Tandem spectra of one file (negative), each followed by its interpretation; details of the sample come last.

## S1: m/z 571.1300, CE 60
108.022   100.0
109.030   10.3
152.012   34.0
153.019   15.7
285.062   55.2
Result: The ion is C24H27O16-. Class: Organooxygen compounds. Eluted at 231 s.
Peaks:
  108.022 C6H4O2-•
  109.030 C6H5O2-
  152.012 C7H4O4-•
  153.019 C7H5O4-
  285.062 C12H13O8-

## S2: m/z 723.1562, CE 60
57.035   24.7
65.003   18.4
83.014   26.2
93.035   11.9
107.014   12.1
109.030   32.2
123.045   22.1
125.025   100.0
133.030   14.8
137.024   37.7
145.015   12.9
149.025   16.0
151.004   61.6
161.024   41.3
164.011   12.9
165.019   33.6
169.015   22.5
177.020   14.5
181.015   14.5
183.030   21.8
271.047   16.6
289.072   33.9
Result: Ion formula probably C35H31O17-. Eluted at 235 s.
Peaks:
  57.035 C3H5O-
  65.003 C4HO-
  83.014 C4H3O2-
  93.035 C6H5O-
  109.030 C6H5O2-
  123.045 C7H7O2-
  125.025 C6H5O3-
  133.030 C8H5O2-
  137.024 C7H5O3-
  145.015 C5H5O5-
  149.025 C8H5O3-
  161.024 C9H5O3-
  165.019 C8H5O4-
  169.015 C7H5O5-
  177.020 C9H5O4-
  181.015 C8H5O5-
  183.030 C8H7O5-
  271.047 C11H11O8-
  289.072 C15H13O6-

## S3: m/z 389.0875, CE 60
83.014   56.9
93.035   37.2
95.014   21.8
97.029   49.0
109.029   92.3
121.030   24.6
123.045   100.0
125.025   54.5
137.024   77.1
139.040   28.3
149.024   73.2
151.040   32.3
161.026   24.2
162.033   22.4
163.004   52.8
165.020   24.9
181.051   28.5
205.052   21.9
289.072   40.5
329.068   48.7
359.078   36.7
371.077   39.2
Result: The ion is C19H17O9-. Eluted at 235 s.
Peaks:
  83.014 C4H3O2-
  93.035 C6H5O-
  95.014 C5H3O2-
  97.029 C5H5O2-
  109.029 C6H5O2-
  121.030 C7H5O2-
  123.045 C7H7O2-
  125.025 C6H5O3-
  137.024 C7H5O3-
  139.040 C7H7O3-
  149.024 C8H5O3-
  151.040 C8H7O3-
  162.033 C9H6O3-•
  165.020 C8H5O4-
  181.051 C9H9O4-
  205.052 C11H9O4-
  289.072 C15H13O6-
  359.078 C18H15O8-
  371.077 C19H15O8-

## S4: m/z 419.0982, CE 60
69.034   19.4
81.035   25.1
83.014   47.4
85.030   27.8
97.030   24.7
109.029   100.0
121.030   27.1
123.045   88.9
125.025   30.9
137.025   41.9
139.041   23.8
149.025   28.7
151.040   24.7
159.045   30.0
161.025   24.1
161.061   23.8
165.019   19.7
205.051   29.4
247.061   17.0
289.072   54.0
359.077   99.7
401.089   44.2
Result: The ion is C20H19O10-. Class: Flavonoids. Eluted at 236 s.
Peaks:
  69.034 C4H5O-
  81.035 C5H5O-
  83.014 C4H3O2-
  85.030 C4H5O2-
  97.030 C5H5O2-
  109.029 C6H5O2-
  121.030 C7H5O2-
  123.045 C7H7O2-
  125.025 C6H5O3-
  137.025 C7H5O3-
  139.041 C7H7O3-
  149.025 C8H5O3-
  151.040 C8H7O3-
  159.045 C10H7O2-
  161.025 C9H5O3-
  161.061 C10H9O2-
  165.019 C8H5O4-
  205.051 C11H9O4-
  247.061 C13H11O5-
  289.072 C15H13O6-
  359.077 C18H15O8-
  401.089 C20H17O9-

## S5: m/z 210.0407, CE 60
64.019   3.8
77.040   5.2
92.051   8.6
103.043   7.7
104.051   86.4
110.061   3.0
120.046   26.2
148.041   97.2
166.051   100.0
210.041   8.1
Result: Likely formula C9H9NO5 ([M-H]-, ion C9H8NO5-). Eluted at 236 s.
Structure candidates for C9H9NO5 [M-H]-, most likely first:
  Betalamic acid, O=CC=C1C=C(C(=O)O)NC(C(=O)O)C1, p=7%
  O=C(O)C(=O)C=CC1=CNC(C(=O)O)C1, p=6%
  O=CC(C(=O)O)=C1C=CNC(C(=O)O)C1, p=5%
  none of these, p=82%
Peaks:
  77.040 C6H5-
  92.051 C6H6N-
  104.051 C7H6N-
  120.046 C7H6NO-
  148.041 C8H6NO2-
  166.051 C8H8NO3-
  210.041 C9H8NO5- precursor

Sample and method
Organism: Quercus ilex
Instrument: Thermo Q Exactive Orbitrap
This injection: material: leaf; time: day 12; treatment: control (watered, not inoculated); method: negative mode; chromatography: Reversed phase; ACQUITY UPLC BEH C18 (100 x 2.1mm,1.7um)
Data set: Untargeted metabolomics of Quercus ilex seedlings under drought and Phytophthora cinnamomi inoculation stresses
